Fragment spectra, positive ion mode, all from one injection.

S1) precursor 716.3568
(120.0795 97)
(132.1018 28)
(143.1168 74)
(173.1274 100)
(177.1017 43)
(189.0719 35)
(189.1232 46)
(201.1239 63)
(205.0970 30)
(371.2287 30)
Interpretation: No annotation. Observed at 152 s.

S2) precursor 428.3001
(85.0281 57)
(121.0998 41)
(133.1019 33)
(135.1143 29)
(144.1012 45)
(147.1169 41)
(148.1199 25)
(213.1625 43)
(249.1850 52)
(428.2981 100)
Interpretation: Fragments: 249.1850 C16H25O2+, 213.1625 C16H21+, 147.1169 C11H15+, 144.1012 C7H14NO2+, 85.0281 C4H5O2+. CAR 16:2;O2, C23H41NO6, [M+H]+; acylcarnitine by its class-specific fragments. Observed at 153 s.

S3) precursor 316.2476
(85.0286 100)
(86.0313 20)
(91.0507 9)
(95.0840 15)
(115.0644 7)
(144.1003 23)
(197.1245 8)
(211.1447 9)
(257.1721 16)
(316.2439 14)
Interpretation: Ion formula C17H34NO4+; adduct and structure open. Observed at 157 s.

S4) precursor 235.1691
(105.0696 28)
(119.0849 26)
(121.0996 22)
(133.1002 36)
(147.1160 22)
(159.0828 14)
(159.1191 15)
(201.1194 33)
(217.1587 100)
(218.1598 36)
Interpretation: Ion formula C15H23O2+; adduct and structure open. Observed at 159 s.

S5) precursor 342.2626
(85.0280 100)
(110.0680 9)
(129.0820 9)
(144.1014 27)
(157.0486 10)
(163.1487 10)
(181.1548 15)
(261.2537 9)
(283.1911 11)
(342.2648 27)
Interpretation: CAR 12:1, C19H35NO4, [M+H]+; acylcarnitine by its class-specific fragments. The chain is known only by its carbons and double bonds. Observed at 166 s.

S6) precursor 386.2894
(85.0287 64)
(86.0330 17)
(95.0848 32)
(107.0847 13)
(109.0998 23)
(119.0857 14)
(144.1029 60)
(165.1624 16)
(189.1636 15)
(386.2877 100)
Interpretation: [M+H]+ of CAR 14:1;O, C21H39NO5 (rule-based lipid annotation). Observed at 167 s.

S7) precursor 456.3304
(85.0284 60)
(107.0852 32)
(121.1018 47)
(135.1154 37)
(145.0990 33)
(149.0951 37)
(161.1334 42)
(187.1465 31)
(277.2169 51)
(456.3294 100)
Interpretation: [M+H]+ of CAR 18:2;O2, C25H45NO6 (rule-based lipid annotation). Observed at 172 s.

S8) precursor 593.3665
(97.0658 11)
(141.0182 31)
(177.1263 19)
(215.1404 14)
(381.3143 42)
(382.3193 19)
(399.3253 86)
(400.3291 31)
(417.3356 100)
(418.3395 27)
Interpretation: Likely formula C33H52O9 ([M+H]+, ion C33H53O9+). Observed at 172 s.

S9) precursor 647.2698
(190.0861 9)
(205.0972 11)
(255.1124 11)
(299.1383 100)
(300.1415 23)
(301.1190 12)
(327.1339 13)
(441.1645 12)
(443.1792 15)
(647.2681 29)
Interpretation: No confident match or formula. Observed at 174 s.

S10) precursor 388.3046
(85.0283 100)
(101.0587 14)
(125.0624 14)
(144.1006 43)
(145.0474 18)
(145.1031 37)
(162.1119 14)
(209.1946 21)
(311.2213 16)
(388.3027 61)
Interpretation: Peaks explained: 311.2213 C18H31O4+, 162.1119 C7H16NO3+, 101.0587 C5H9O2+, 85.0283 C4H5O2+. Fragments are those of a acylcarnitine. Mass fits CAR 14:0;O, C21H41NO5, as [M+H]+. The places of the oxygens and of any double bond are not determined. Observed at 179 s.

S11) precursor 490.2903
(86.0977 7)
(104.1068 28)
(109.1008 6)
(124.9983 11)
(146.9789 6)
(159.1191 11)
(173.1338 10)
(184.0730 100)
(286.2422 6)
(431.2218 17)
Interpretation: Assigned ions: 109.1008 C8H13+, 104.1068 C5H14NO+. Ion formula C22H46NNaO7P+; adduct and structure open. Observed at 184 s.

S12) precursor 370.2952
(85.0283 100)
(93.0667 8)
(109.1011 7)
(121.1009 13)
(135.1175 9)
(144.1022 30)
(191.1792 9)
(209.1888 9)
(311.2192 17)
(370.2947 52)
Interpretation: Fragments: 191.1792 C14H23+, 144.1022 C7H14NO2+, 121.1009 C9H13+, 85.0283 C4H5O2+. CAR 14:1, C21H39NO4, [M+H]+; acylcarnitine by its class-specific fragments. Observed at 196 s.

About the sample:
Species: Mus musculus
Mass spectrometer: impact
Sample: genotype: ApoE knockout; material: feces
Title: ApoE-Knockout Mice Hypoxia Antibiotics
Tags: Fecal, Mouse, Hypoxia
Accession: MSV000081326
